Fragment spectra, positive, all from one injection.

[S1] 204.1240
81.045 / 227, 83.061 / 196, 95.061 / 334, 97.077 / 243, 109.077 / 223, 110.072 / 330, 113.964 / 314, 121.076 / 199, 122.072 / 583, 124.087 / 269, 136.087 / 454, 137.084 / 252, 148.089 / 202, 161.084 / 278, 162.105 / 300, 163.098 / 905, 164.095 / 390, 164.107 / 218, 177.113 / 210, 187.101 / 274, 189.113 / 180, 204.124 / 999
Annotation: Ion formula C10H14N5+; adduct and structure open. RT 10.6 min.
Peak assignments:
  204.124: C10H14N5+ precursor
  164.095: C7H10N5+
  163.098: C8H11N4+
  162.105: C9H12N3+
  161.084: C8H9N4+
  148.089: C8H10N3+
  137.084: C6H9N4+
  136.087: C7H10N3+
  124.087: C6H10N3+
  122.072: C6H8N3+
  121.076: C7H9N2+
  110.072: C5H8N3+
  109.077: C6H9N2+
  97.077: C5H9N2+
  95.061: C5H7N2+
  83.061: C4H7N2+
  81.045: C4H5N2+

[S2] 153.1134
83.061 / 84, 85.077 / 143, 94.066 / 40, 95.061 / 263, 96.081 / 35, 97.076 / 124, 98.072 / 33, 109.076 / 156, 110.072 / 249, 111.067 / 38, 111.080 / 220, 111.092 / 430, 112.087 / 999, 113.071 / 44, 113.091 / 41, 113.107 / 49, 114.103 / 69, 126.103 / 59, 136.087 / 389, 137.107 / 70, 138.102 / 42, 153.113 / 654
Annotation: Ion formula C7H13N4+; adduct and structure open. RT 10.7 min.
Peak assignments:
  153.113: C7H13N4+ precursor
  136.087: C7H10N3+
  126.103: C6H12N3+
  114.103: C5H12N3+
  113.107: C6H13N2+
  112.087: C5H10N3+
  111.092: C6H11N2+
  110.072: C5H8N3+
  109.076: C6H9N2+
  97.076: C5H9N2+
  95.061: C5H7N2+
  94.066: C6H8N+
  85.077: C4H9N2+
  83.061: C4H7N2+

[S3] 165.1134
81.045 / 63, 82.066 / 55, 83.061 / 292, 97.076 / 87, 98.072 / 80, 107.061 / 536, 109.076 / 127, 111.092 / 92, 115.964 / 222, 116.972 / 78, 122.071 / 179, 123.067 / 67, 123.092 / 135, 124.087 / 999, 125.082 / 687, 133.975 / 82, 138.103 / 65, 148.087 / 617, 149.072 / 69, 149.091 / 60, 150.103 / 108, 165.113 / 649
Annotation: Ion formula C8H13N4+; adduct and structure open. RT 10.8 min.
Peak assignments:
  165.113: C8H13N4+ precursor
  148.087: C8H10N3+
  138.103: C7H12N3+
  125.082: C5H9N4+
  124.087: C6H10N3+
  123.092: C7H11N2+
  123.067: C5H7N4+
  122.071: C6H8N3+
  111.092: C6H11N2+
  109.076: C6H9N2+
  107.061: C6H7N2+
  98.072: C4H8N3+
  97.076: C5H9N2+
  83.061: C4H7N2+
  82.066: C5H8N+
  81.045: C4H5N2+

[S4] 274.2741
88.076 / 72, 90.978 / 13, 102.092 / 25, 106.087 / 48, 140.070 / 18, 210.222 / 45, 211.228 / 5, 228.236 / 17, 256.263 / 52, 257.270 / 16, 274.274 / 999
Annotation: Ion C16H36NO2+; neutral C16H35NO2, RDBE 0; structure open. RT 10.8 min.
Peak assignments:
  274.274: C16H36NO2+ precursor
  256.263: C16H34NO+
  210.222: C14H28N+
  106.087: C4H12NO2+
  102.092: C5H12NO+
  88.076: C4H10NO+

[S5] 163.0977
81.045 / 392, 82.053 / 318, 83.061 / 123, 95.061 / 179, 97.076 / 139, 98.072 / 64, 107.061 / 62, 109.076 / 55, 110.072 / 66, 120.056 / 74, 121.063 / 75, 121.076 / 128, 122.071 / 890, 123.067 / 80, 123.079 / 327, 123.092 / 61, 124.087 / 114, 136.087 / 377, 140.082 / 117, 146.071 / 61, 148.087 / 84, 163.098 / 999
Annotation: Ion formula C8H11N4+; adduct and structure open. RT 10.7 min.
Peak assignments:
  163.098: C8H11N4+ precursor
  146.071: C8H8N3+
  136.087: C7H10N3+
  124.087: C6H10N3+
  123.092: C7H11N2+
  123.067: C5H7N4+
  122.071: C6H8N3+
  121.076: C7H9N2+
  120.056: C6H6N3+
  110.072: C5H8N3+
  109.076: C6H9N2+
  107.061: C6H7N2+
  98.072: C4H8N3+
  97.076: C5H9N2+
  95.061: C5H7N2+
  83.061: C4H7N2+
  81.045: C4H5N2+

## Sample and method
Organism: Homo sapiens
MS platform: Q Exactive
Preparation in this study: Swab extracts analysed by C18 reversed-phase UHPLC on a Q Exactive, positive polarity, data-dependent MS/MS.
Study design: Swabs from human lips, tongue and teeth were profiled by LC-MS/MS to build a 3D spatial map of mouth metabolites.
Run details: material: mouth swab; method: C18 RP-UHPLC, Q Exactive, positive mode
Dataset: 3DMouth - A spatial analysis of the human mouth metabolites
